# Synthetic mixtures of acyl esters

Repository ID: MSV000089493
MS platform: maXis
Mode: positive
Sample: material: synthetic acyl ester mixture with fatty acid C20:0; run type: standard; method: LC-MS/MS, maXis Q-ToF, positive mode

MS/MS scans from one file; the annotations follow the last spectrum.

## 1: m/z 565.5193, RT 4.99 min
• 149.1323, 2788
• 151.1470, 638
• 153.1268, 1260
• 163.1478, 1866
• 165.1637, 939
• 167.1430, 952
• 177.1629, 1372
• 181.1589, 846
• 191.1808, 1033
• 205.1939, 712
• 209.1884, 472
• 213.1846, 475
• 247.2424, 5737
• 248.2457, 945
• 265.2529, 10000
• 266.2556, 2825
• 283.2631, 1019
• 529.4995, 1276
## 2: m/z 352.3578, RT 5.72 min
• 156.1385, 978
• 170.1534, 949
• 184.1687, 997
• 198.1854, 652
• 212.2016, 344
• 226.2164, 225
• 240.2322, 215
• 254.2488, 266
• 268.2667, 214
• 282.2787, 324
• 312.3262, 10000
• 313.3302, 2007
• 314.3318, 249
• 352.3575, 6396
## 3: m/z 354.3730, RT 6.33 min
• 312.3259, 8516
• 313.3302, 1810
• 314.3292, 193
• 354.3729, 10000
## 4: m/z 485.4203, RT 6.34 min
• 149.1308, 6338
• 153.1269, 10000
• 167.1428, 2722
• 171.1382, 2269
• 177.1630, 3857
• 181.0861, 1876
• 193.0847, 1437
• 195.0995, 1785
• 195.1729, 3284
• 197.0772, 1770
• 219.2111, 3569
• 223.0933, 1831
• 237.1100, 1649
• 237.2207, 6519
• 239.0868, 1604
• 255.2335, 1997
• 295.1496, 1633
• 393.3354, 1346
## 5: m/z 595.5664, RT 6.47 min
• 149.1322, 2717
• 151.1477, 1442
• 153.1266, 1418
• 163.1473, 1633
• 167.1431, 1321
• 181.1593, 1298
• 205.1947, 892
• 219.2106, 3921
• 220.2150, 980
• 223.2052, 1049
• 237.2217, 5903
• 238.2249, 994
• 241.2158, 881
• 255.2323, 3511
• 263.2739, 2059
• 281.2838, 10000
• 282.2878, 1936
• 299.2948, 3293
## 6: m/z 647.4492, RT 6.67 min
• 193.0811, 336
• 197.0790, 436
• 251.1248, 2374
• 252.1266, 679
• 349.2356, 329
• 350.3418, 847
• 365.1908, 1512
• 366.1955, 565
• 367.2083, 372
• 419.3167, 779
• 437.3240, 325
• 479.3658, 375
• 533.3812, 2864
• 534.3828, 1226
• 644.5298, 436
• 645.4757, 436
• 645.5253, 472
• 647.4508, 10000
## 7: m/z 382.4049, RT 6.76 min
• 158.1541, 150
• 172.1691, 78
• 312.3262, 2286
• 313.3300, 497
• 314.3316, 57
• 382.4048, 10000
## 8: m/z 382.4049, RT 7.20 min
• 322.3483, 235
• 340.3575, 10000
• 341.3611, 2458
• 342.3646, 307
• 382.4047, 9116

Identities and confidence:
1 (565.5193): Ion formula C36H69O4+; adduct and structure open. Class: Fatty Acyls.
Peak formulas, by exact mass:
  149.1323: C11H17+
  151.1470: C11H19+
  153.1268: C10H17O+
  163.1478: C12H19+
  165.1637: C12H21+
  167.1430: C11H19O+
  177.1629: C13H21+
  181.1589: C12H21O+
  205.1939: C15H25+
  213.1846: C13H25O2+
  247.2424: C18H31+
  265.2529: C18H33O+
  283.2631: C18H35O2+
2 (352.3578): Ion formula C23H46NO+; adduct and structure open.
Peak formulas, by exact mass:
  156.1385: C9H18NO+
  170.1534: C10H20NO+
  184.1687: C11H22NO+
  198.1854: C12H24NO+
  312.3262: C20H42NO+ loss of C3H4
  352.3575: C23H46NO+ precursor
3 (354.3730): Likely formula C23H47NO ([M+H]+, ion C23H48NO+). (p = 0.95).
Peak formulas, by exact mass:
  312.3259: C20H42NO+ loss of C3H6
  354.3729: C23H48NO+ precursor
Possible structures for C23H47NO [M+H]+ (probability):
  N,N-dimethylhenicosanamide, CCCCCCCCCCCCCCCCCCCCC(=O)N(C)C: 0.12
  N-propan-2-ylicosanamide, CCCCCCCCCCCCCCCCCCCC(=O)NC(C)C: 0.04
  something else: 0.84
4 (485.4203): Ion formula C29H57O5+; adduct and structure open. Class: Fatty Acyls. (p = 0.90).
Peak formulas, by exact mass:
  153.1269: C10H17O+
  167.1428: C11H19O+
  171.1382: C10H19O2+
  177.1630: C13H21+
  181.0861: C10H13O3+
  219.2111: C16H27+
  237.2207: C16H29O+
5 (595.5664): Ion formula C38H75O4+; adduct and structure open. Class: Fatty Acyls.
Peak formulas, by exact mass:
  149.1322: C11H17+
  151.1477: C11H19+
  153.1266: C10H17O+
  163.1473: C12H19+
  167.1431: C11H19O+
  181.1593: C12H21O+
  205.1947: C15H25+
  219.2106: C16H27+
  223.2052: C15H27O+
  237.2217: C16H29O+
  241.2158: C15H29O2+
  255.2323: C16H31O2+
  263.2739: C19H35+
  281.2838: C19H37O+
  299.2948: C19H39O2+
6 (647.4492): Likely formula C36H64O8 ([M+Na]+, ion C36H64NaO8+). (p = 0.94).
Peak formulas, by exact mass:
  197.0790: C8H14NaO4+
  251.1248: C12H20NaO4+
  367.2083: C18H32NaO6+
  419.3167: C26H43O4+
  647.4508: C36H64NaO8+ precursor
7 (382.4049): Ion formula C25H52NO+; adduct and structure open. Class: Fatty Acyls.
Peak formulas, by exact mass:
  158.1541: C9H20NO+
  312.3262: C20H42NO+ loss of C5H10
  382.4048: C25H52NO+ precursor
8 (382.4049): Ion formula C25H52NO+; adduct and structure open. Class: Fatty Acyls. (p = 0.99).
Peak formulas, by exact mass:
  340.3575: C22H46NO+ loss of C3H6
  382.4047: C25H52NO+ precursor
Possible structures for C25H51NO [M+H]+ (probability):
  N-propan-2-yldocosanamide, CCCCCCCCCCCCCCCCCCCCCC(=O)NC(C)C: 0.16
  N-propyldocosanamide, CCCCCCCCCCCCCCCCCCCCCC(=O)NCCC: 0.06
  something else: 0.78
